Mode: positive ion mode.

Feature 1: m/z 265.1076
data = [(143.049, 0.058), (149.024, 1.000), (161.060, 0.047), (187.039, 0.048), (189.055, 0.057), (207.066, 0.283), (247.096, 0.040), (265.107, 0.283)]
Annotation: Ion formula C14H17O5+; adduct and structure open. (p = 1.00). Retention 319 s.
Annotated peaks: 143.049: C10H7O+; 149.024: C8H5O3+; 161.060: C10H9O2+; 187.039: C11H7O3+; 189.055: C11H9O3+; 207.066: C11H11O4+; 247.096: C14H15O4+; 265.107: precursor

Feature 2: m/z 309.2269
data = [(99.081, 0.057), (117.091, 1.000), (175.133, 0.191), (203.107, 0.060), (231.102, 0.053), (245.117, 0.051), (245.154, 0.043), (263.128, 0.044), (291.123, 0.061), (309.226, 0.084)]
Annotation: Likely formula C15H32O6 ([M+H]+, ion C15H33O6+). Class: Organooxygen compounds. (p = 0.93). Retention 321 s.
Ranked candidates for C15H32O6 [M+H]+: 19% PPG (5), CC(O)COC(C)COC(C)COC(C)COC(C)CO; 10% OCCCOCCCOCCCOCCCOCCCO; 8% CC(O)COCC(C)OC(C)COCC(C)OC(C)CO; 5% CC(O)COC(C)COCC(C)OCC(C)OCC(C)O; 3% CC(O)COCC(C)OCC(C)OCC(C)OCC(C)O (in silico); 55% something else
Annotated peaks: 99.081: C6H11O+; 117.091: C6H13O2+; 175.133: C9H19O3+; 309.226: precursor

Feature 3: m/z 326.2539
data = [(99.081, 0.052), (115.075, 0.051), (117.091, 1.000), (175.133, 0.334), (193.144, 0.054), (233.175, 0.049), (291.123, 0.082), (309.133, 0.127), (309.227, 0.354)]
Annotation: Likely formula C15H32O6 ([M+NH4]+, ion C15H36NO6+). Class: Organooxygen compounds. (p = 0.99). Retention 322 s.
Annotated peaks: 99.081: C6H11O+; 115.075: C6H11O2+; 117.091: C6H13O2+; 175.133: C9H19O3+; 193.144: C9H21O4+; 233.175: C12H25O4+; 309.227: C15H33O6+

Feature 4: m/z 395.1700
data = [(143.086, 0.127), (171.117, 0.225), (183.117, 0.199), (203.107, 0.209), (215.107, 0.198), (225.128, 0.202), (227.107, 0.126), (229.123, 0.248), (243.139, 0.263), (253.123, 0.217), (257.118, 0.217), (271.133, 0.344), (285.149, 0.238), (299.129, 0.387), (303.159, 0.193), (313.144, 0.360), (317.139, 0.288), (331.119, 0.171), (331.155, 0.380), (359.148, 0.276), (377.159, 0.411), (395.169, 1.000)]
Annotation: Likely formula C20H26O8 ([M+H]+, ion C20H27O8+). (p = 0.95). Retention 325 s.
Annotated peaks: 143.086: C11H11+; 171.117: C13H15+; 183.117: C14H15+; 203.107: C13H15O2+; 215.107: C14H15O2+; 225.128: C16H17O+; 227.107: C15H15O2+; 229.123: C15H17O2+; 243.139: C16H19O2+; 253.123: C17H17O2+; 257.118: C16H17O3+; 271.133: C17H19O3+; 285.149: C18H21O3+; 299.129: C18H19O4+; 303.159: C18H23O4+; 313.144: C19H21O4+; 317.139: C18H21O5+; 331.119: C18H19O6+; 331.155: C19H23O5+; 359.148: C20H23O6+; 377.159: C20H25O7+; 395.169: precursor

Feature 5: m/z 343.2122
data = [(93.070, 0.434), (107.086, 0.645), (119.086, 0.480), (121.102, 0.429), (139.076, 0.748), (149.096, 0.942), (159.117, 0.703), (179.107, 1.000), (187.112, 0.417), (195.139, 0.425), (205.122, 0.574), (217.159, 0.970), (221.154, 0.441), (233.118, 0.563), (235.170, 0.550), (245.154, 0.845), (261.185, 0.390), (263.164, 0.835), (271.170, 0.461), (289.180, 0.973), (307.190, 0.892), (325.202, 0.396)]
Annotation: Ion formula C18H31O6+; adduct and structure open. (p = 1.00). Retention 325 s.
Annotated peaks: 93.070: C7H9+; 107.086: C8H11+; 119.086: C9H11+; 121.102: C9H13+; 139.076: C8H11O2+; 149.096: C10H13O+; 159.117: C12H15+; 179.107: C11H15O2+; 187.112: C13H15O+; 195.139: C12H19O2+; 217.159: C15H21O+; 221.154: C14H21O2+; 235.170: C15H23O2+; 245.154: C16H21O2+; 261.185: C17H25O2+; 263.164: C16H23O3+; 271.170: C18H23O2+; 289.180: C18H25O3+; 307.190: C18H27O4+; 325.202: C18H29O5+

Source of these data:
Source given for the study: environmental samples
Instrument: Q Exactive
Sample: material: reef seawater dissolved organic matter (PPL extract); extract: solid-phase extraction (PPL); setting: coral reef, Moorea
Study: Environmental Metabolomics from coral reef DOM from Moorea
